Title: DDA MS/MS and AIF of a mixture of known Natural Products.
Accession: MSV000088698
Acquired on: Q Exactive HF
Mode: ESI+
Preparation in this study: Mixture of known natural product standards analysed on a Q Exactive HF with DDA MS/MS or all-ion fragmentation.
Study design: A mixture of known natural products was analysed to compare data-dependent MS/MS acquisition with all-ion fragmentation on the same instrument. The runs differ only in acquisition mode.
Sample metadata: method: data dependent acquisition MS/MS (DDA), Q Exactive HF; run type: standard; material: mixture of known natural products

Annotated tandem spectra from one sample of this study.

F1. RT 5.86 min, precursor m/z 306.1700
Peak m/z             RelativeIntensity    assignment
306.1699             100                  C17H24NO4+ precursor
201.1274             17                   C14H17O+ (loss of C3H7NO3)
183.1169             15                   C14H15+ (loss of C3H9NO4)
105.0704             15                   C8H9+
131.0856             14                   C10H11+ (loss of C7H13NO4)
229.1229             14                   C15H17O2+ (loss of C2H7NO2)
173.1327             13                   C13H17+ (loss of C4H7NO4)
119.0857             10                   C9H11+ (loss of C8H13NO4)
60.0452              10                   C2H6NO+
264.1595             9                    C15H22NO3+ (loss of C2H2O)
93.0704              9                    C7H9+
159.1169             9                    C12H15+ (loss of C5H9NO4)
247.1330             8                    C15H19O3+ (loss of C2H5NO)
143.0858             8                    C11H11+ (loss of C6H13NO4)
145.1013             8                    C11H13+ (loss of C6H11NO4)
159.0808             8                    C11H11O+ (loss of C6H13NO3)
70.0658              7                    C4H8N+
157.1014             7                    C12H13+ (loss of C5H11NO4)
81.0706              7                    C6H9+
161.0962             7                    C11H13O+ (loss of C6H11NO3)
147.1169             6                    C11H15+ (loss of C6H9NO4)
117.0703             6                    C9H9+ (loss of C8H15NO4)
107.0858             5                    C8H11+ (loss of C9H13NO4)
211.1117             5                    C15H15O+ (loss of C2H9NO3)
189.0914             5                    C12H13O2+ (loss of C5H11NO2)
145.0653             5                    C10H9O+ (loss of C7H15NO3)
246.1487             5                    C15H20NO2+ (loss of C2H4O2)
91.0546              5                    C7H7+
Ion formula C17H24NO4+; adduct and structure open. Confidence 0.99.

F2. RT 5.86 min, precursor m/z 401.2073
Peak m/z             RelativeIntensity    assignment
369.1808             100                  C21H25N2O4+ (loss of CH4O)
144.0809             36                   C10H10N+
225.1390             23                   C15H17N2+ (loss of C7H12O5)
309.1591             18
217.2678             12
138.0916             10                   C8H12NO+
340.1417             8
351.1692             3
303.3322             3
341.1858             3
369.2347             3
171.0918             3
210.0929             3
182.0965             3
170.0612             3
156.0805             3
210.1129             3
369.1418             2
214.0860             2
183.0661             2
160.0751             2
168.0798             2
Ion C22H29N2O5+, likely [M+H]+ of C22H28N2O5; structure open. Confidence 0.98.

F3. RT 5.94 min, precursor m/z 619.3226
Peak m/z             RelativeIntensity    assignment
310.1647             100                  C16H24NO5+
200.0918             47                   C9H14NO4+
182.0813             37                   C9H12NO3+
170.0812             14                   C8H12NO3+
250.1438             13                   C14H20NO3+
111.0444             12                   C6H7O2+
81.0705              7                    C6H9+
142.0863             7                    C7H12NO2+
140.0706             6                    C7H10NO2+
122.0603             6                    C7H8NO+
232.1331             6                    C14H18NO2+
124.0759             6                    C7H10NO+
168.0655             5                    C8H10NO3+
278.1385             5                    C15H20NO4+
150.0552             3
93.0704              3
260.1284             3
148.0756             3
111.0807             2
Ion formula C32H47N2O10+; adduct and structure open. Class: Carboxylic acids and derivatives. Confidence 0.97.

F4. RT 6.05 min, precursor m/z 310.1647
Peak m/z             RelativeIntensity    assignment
182.0813             100                  C9H12NO3+ (loss of C7H12O2)
200.0918             73                   C9H14NO4+ (loss of C7H10O)
310.1647             45                   C16H24NO5+ precursor
170.0812             39                   C8H12NO3+ (loss of C8H12O2)
81.0705              39                   C6H9+
111.0444             37                   C6H7O2+ (loss of C10H17NO3)
122.0603             31                   C7H8NO+ (loss of C9H16O4)
124.0759             23                   C7H10NO+ (loss of C9H14O4)
168.0656             21                   C8H10NO3+ (loss of C8H14O2)
250.1437             20                   C14H20NO3+ (loss of C2H4O2)
140.0707             19                   C7H10NO2+ (loss of C9H14O3)
142.0863             18                   C7H12NO2+ (loss of C9H12O3)
93.0704              16                   C7H9+
150.0551             16                   C8H8NO2+ (loss of C8H16O3)
232.1333             15                   C14H18NO2+ (loss of C2H6O3)
148.0757             9                    C9H10NO+ (loss of C7H14O4)
111.0807             7                    C7H11O+ (loss of C9H13NO4)
278.1388             7                    C15H20NO4+ (loss of CH4O)
67.0549              6                    C5H7+
260.1284             6                    C15H18NO3+ (loss of CH6O2)
138.0915             5                    C8H12NO+ (loss of C8H12O4)
85.0654              5                    C5H9O+
154.0863             5                    C8H12NO2+ (loss of C8H12O3)
94.0657              5                    C6H8N+
123.0682             4
152.0706             4                    C8H10NO2+ (loss of C8H14O3)
79.0549              4
109.0651             4
Ion formula C16H24NO5+; adduct and structure open. Class: Carboxylic acids and derivatives. Confidence 1.00.

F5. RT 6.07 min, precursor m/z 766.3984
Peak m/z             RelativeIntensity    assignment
766.3987             100                  C37H61NNaO14+ precursor
622.3207             43                   C30H49NNaO11+ (loss of C7H12O3)
449.2152             11                   C22H34NaO8+
431.2059             10                   C24H31O7+
604.3085             9                    C30H47NNaO10+ (loss of C7H14O4)
562.3019             8                    C30H44NO9+
303.3436             7
101.0602             5                    C5H9O2+
174.1135             5                    C8H16NO3+
83.0495              4                    C5H7O+
577.2628             4                    C28H42NaO11+ (loss of C9H19NO3)
389.1922             4
706.3809             4                    C37H56NO12+ (loss of H5NaO2)
721.3453             3
696.1091             3
137.8389             3
462.1168             3
Ion C37H61NNaO14+, likely [M+Na]+ of C37H61NO14; structure open. Class: Organooxygen compounds. Confidence 0.98.
Structure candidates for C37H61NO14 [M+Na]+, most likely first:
- COC1C(OC(C)=O)CC(=O)OC(C)CC=CC=CC(O)C(C)CC(CC=O)C1OC1OC(C)C(OC2CC(C)(O)C(O)C(C)O2)C(N(C)C)C1O: 43%
- COC1C(O)CC(=O)OC(C)CC=CC=CC(OC(C)=O)C(C)CC(CC=O)C1OC1OC(C)C(OC2CC(C)(O)C(O)C(C)O2)C(N(C)C)C1O: 16%
- COC1C(OC(C)=O)CC(=O)OC(C)CC=CC=CC(O)C(C)CC(C(C)=O)C1OC1OC(C)C(OC2CC(C)(O)C(O)C(C)O2)C(N(C)C)C1O: 3%
- none of these: 38%

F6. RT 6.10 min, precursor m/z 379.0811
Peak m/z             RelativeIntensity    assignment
346.0470             100
361.0703             73                   C21H13O6+ (loss of H2O)
333.0756             16                   C20H13O5+ (loss of CH2O2)
321.0756             13                   C19H13O5+ (loss of C2H2O2)
379.0810             6                    C21H15O7+ precursor
287.0704             5                    C19H11O3+ (loss of C2H4O4)
135.0442             5                    C8H7O2+
315.0649             4                    C20H11O4+ (loss of CH2O2 + H2O)
145.0285             4
305.0806             3
306.0522             3
121.0650             3
364.0575             3
318.0521             2
Ion formula C21H15O7+; adduct and structure open. Confidence 1.00.

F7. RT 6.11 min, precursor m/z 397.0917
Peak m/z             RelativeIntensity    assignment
321.0757             100                  C19H13O5+ (loss of C2H4O3)
361.0705             94                   C21H13O6+ (loss of 2 H2O)
346.0472             92
306.0523             26                   C18H10O5+•
333.0757             20                   C20H13O5+ (loss of CH2O2 + H2O)
135.0442             8                    C8H7O2+
379.0815             7                    C21H15O7+ (loss of H2O)
121.0651             5                    C8H9O+
287.0702             5                    C19H11O3+ (loss of C2H6O5)
315.0649             4                    C20H11O4+ (loss of CH6O4)
303.0652             4
293.0804             4
305.0809             3
145.0284             3
351.0867             3
290.0575             3
323.0922             3
364.0579             2
275.0703             2
Ion formula C21H17O8+; adduct and structure open. Class: Naphthacenes. Confidence 1.00.

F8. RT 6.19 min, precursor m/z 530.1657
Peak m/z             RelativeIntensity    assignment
365.0656             100                  C20H13O7+ (loss of C6H15NO4)
321.0757             99                   C19H13O5+
86.0606              28                   C4H8NO+
130.0864             24                   C6H12NO2+
72.0450              17                   C3H6NO+
306.0524             16                   C18H10O5+•
350.0422             16                   C19H10O7+•
219.2084             15
69.0342              11                   C4H5O+
337.0721             11                   C19H13O6+ (loss of C7H15NO5)
113.0602             8                    C6H9O2+
309.0758             8                    C18H13O5+
148.0966             7                    C6H14NO3+
135.0443             7                    C8H7O2+
121.0658             5                    C8H9O+
293.0833             5
303.3298             5
156.1883             4
60.0453              4
117.0976             4
Ion C26H28NO11+, likely [M+H]+ of C26H27NO11; structure open. Class: Anthracyclines. Confidence 0.91.
Structure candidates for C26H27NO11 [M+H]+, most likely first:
- COc1cccc2c1C(=O)c1c(O)c3c(c(O)c1C2=O)CC(O)(C(=O)O)CC3OC1CC(N)C(O)C(C)O1: 46%
- CC1OC(OC2CC(C)(O)C(C(=O)O)c3c(O)c4c(c(O)c32)C(=O)c2c(O)cccc2C4=O)CC(N)C1O: 5%
- CC1OC(OC2CC(O)(C(=O)CO)Cc3c(O)c4c(c(O)c32)C(=O)c2c(O)cccc2C4=O)CC(N)C1O: 4%
- none of these: 45%

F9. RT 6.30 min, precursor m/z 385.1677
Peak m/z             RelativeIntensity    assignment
185.1074             100                  C12H13N2+
156.0809             72                   C11H10N+
93.0703              27                   C7H9+
349.1906             17                   C22H25N2O2+ (loss of HCl)
165.0914             12                   C10H13O2+
154.1225             10                   C9H16NO+
242.0936             9                    C12H17ClNO2+ (loss of C10H9N)
184.0994             8
144.0814             5                    C10H10N+
158.0968             4                    C11H12N+
133.0650             4                    C9H9O+
303.3371             3
289.1697             3
177.0905             3
124.1123             3
136.1119             3
Best ion formula, uncertain: C22H26ClN2O2+. Confidence 0.50.

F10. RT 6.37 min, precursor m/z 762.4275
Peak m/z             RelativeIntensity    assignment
109.0652             100                  C7H9O+
174.1127             47                   C8H16NO3+
83.0497              20                   C5H7O+
88.0762              11                   C4H10NO+
187.0968             9                    C9H15O4+
156.1023             4
81.0706              4
98.0972              3
218.1792             3
116.0712             3
218.1534             3
132.1021             3
143.0703             2
Ion formula C37H64NO15+; adduct and structure open. Confidence 0.99.

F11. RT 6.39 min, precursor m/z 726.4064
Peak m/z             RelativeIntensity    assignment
109.0652             100                  C7H9O+
174.1126             35                   C8H16NO3+
83.0497              21                   C5H7O+
187.0962             6                    C9H15O4+
88.0763              6                    C4H10NO+
116.0707             3
98.0965              3
156.1023             3
540.3182             3
81.0704              2
132.1016             2
127.0755             2
Ion formula C37H60NO13+; adduct and structure open. Class: Organooxygen compounds. Confidence 0.99.

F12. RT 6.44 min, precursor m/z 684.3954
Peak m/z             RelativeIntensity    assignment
174.1127             100                  C8H16NO3+
101.0601             63                   C5H9O2+
83.0498              55                   C5H7O+
219.2001             21
88.0762              17                   C4H10NO+
145.0855             13                   C7H13O3+
116.0714             13                   C5H10NO2+
127.0751             12                   C7H11O2+
303.3356             9
100.0757             8                    C5H10NO+
158.1389             8
430.3680             7                    C28H48NO2+
158.9482             7
604.3626             6
209.2116             6
Ion C35H58NO12+, likely [M+H]+ of C35H57NO12; structure open. Class: Organooxygen compounds. Confidence 0.92.
Structure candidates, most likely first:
- Turimycin, COC1C(O)CC(=O)OC(C)CC=CC=CC(O)C(C)CC(CC=O)C1OC1OC(C)C(OC2CC(C)(O)C(O)C(C)O2)C(N(C)C)C1O as [M+H-H2O]+: 18%
- COC1C(O)CC(=O)OC(C)CC=CC=CC(=O)C(C)CC(CC=O)C1OC1CC(N(C)C)C(OC2CC(C)(O)C(O)C(C)O2)C(C)O1 as [M+H]+ (in silico): 3%
- none of these: 79%

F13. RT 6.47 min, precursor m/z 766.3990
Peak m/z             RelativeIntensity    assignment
766.3984             100                  C37H61NNaO14+ precursor
580.3098             45                   C28H47NNaO10+ (loss of C9H14O4)
562.2968             13
109.0653             13                   C7H9O+
389.1939             12                   C20H30NaO6+
303.3161             9
407.2035             9                    C20H32NaO7+
535.2508             8                    C26H40NaO10+
721.3376             7
83.0498              7                    C5H7O+
296.1494             6                    C15H22NO5+
706.3647             5
118.9538             5
359.1858             4                    C21H27O5+
222.8523             4
Ion C37H61NNaO14+, likely [M+Na]+ of C37H61NO14; structure open. Class: Organooxygen compounds. Confidence 0.97.
Structure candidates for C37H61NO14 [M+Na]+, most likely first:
- Leucomycin A9, COC1C(O)CC(=O)OC(C)CC=CC=CC(O)C(C)CC(CC=O)C1OC1OC(C)C(OC2CC(C)(O)C(OC(C)=O)C(C)O2)C(N(C)C)C1O: 44%
- COC1C(O)CC(=O)OC(C)CC=CC=CC(O)C(C)CC(CC=O)C1OC1OC(C)C(OC2CC(C)(OC(C)=O)C(O)C(C)O2)C(N(C)C)C1O: 6%
- COC1C(O)CC(=O)OC(C)CC=CC=CC(O)C(C)CC(C(C)=O)C1OC1OC(C)C(OC2CC(C)(O)C(OC(C)=O)C(C)O2)C(N(C)C)C1O (in silico): 3%
- none of these: 47%

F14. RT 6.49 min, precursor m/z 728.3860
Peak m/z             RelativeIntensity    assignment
174.1127             100                  C8H16NO3+
344.1705             79                   C16H26NO7+
83.0497              77                   C5H7O+
88.0763              37                   C4H10NO+
156.1024             22                   C8H14NO2+
258.1337             20                   C12H20NO5+
116.0708             19                   C5H10NO2+
98.0969              15                   C6H12N+
109.0654             13                   C7H9O+
171.0657             13                   C8H11O4+
728.3832             11                   C36H58NO14+ precursor
85.0288              9                    C4H5O2+
114.0917             8                    C6H12NO+
100.0758             6                    C5H10NO+
58.0658              4                    C3H8N+
303.3261             4
84.0809              4                    C5H10N+
115.0991             4
87.0447              4                    C4H7O2+
72.0810              3
302.1600             3
73.0533              3
158.1169             2
693.3707             2
101.0839             2
138.1725             2
255.8220             2
Ion formula C36H58NO14+; adduct and structure open. Class: Organooxygen compounds. Confidence 0.99.

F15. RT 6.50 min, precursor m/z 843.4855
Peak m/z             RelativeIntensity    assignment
174.1126             100                  C8H16NO3+
101.0601             38                   C5H9O2+
83.0497              34                   C5H7O+
88.0762              18                   C4H10NO+
145.0860             14                   C7H13O3+
127.0756             12                   C7H11O2+
156.1017             10                   C8H14NO2+
98.0968              9                    C6H12N+
116.0709             9                    C5H10NO2+
132.1021             7                    C6H14NO2+
100.0761             5                    C5H10NO+
87.0446              5                    C4H7O2+
142.0860             5                    C7H12NO2+
114.0917             5                    C6H12NO+
58.0658              4                    C3H8N+
219.1972             4
84.0813              3
115.0995             2
101.0841             2
699.4026             2
Ion formula C42H71N2O15+; adduct and structure open. Class: Organooxygen compounds. Confidence 0.98.

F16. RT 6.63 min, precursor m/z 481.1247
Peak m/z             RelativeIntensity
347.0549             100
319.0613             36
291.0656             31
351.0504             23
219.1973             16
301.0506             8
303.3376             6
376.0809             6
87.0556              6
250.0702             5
No annotation.

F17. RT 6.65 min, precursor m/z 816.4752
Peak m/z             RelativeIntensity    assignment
174.1126             100                  C8H16NO3+
101.0603             37                   C5H9O2+
83.0498              34                   C5H7O+
127.0756             22                   C7H11O2+
145.0866             15                   C7H13O3+
88.0763              12                   C4H10NO+
303.3168             10
156.1024             10                   C8H14NO2+
109.0643             8                    C7H9O+
132.1018             7                    C6H14NO2+
98.0969              6                    C6H12N+
116.0705             5                    C5H10NO2+
303.3509             5
55.0547              5                    C4H7+
330.2141             4
213.0418             4
71.0901              4
Ion formula C41H70NO15+; adduct and structure open. Confidence 0.98.

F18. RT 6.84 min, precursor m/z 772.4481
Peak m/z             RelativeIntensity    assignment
127.0755             100                  C7H11O2+
83.0497              63                   C5H7O+
174.1125             13                   C8H16NO3+
81.0704              9                    C6H9+
109.0651             8                    C7H9O+
71.0497              3
85.0289              3
156.1020             3
85.0652              2
88.0762              2
55.0549              2
Ion formula C39H66NO14+; adduct and structure open. Confidence 1.00.

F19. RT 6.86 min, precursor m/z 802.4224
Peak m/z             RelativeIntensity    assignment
109.0651             100                  C7H9O+
174.1126             57                   C8H16NO3+
83.0497              33                   C5H7O+
127.0755             27                   C7H11O2+
101.0235             14                   C4H5O3+
88.0763              12                   C4H10NO+
156.1020             7                    C8H14NO2+
81.0703              7                    C6H9+
98.0965              6                    C6H12N+
159.0652             6                    C7H11O4+
119.0338             6                    C4H7O4+
201.0757             6                    C9H13O5+
101.0601             5                    C5H9O2+
116.0706             5                    C5H10NO2+
303.3174             5
132.1025             4                    C6H14NO2+
79.0547              4                    C6H7+
87.0448              4
85.0289              4
114.0914             3
58.0658              3
100.0758             3
115.0993             2
59.0497              2
85.0652              2
Ion formula C39H64NO16+; adduct and structure open. Class: Carboxylic acids and derivatives. Confidence 0.99.

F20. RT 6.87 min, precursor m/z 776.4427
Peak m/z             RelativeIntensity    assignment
109.0651             100                  C7H9O+
174.1126             40                   C8H16NO3+
83.0497              24                   C5H7O+
88.0763              10                   C4H10NO+
201.1122             8                    C10H17O4+
98.0967              5                    C6H12N+
132.1020             4                    C6H14NO2+
57.0341              4                    C3H5O+
127.0755             4                    C7H11O2+
156.1017             4
116.0707             4
81.0704              3
114.0914             3
100.0761             2
Ion formula C38H66NO15+; adduct and structure open. Confidence 0.99.

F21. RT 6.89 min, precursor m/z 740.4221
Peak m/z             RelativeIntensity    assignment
109.0651             100                  C7H9O+
174.1126             32                   C8H16NO3+
83.0497              25                   C5H7O+
201.1119             8                    C10H17O4+
88.0761              6                    C4H10NO+
156.1024             4                    C8H14NO2+
57.0342              4                    C3H5O+
98.0971              4                    C6H12N+
116.0711             3
114.0918             3
303.3324             3
157.0861             2
81.0705              2
Ion formula C38H62NO13+; adduct and structure open. Class: Organooxygen compounds. Confidence 0.99.

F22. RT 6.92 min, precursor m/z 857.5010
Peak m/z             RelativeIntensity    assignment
174.1126             100                  C8H16NO3+
101.0602             40                   C5H9O2+
83.0497              31                   C5H7O+
156.1019             30                   C8H14NO2+
88.0762              22                   C4H10NO+
127.0755             13                   C7H11O2+
145.0862             12                   C7H13O3+
116.0708             12                   C5H10NO2+
98.0968              12                   C6H12N+
132.1022             6                    C6H14NO2+
114.0914             5                    C6H12NO+
100.0762             5                    C5H10NO+
84.0814              5                    C5H10N+
87.0446              4                    C4H7O2+
115.0996             4
101.0841             3
58.0660              3
303.3395             3
713.4247             2
55.0549              2
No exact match. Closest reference: Spiramycin, COC1C(O)CC(=O)OC(C)CC=CC=CC(OC2CCC(N(C)C)C(C)O2)C(C)CC(CC=O)C1OC1OC(C)C(OC2CC(C)(O)C(O)C(C)O2)C(N(C)C)C1O ([M+H]+ 843.5213), shifted by +13.9793 (+O -H2). Formula C43H72N2O15, [M+H]+. Likely change: CH2 oxidized to a carbonyl. Treat the relationship as a lead only.
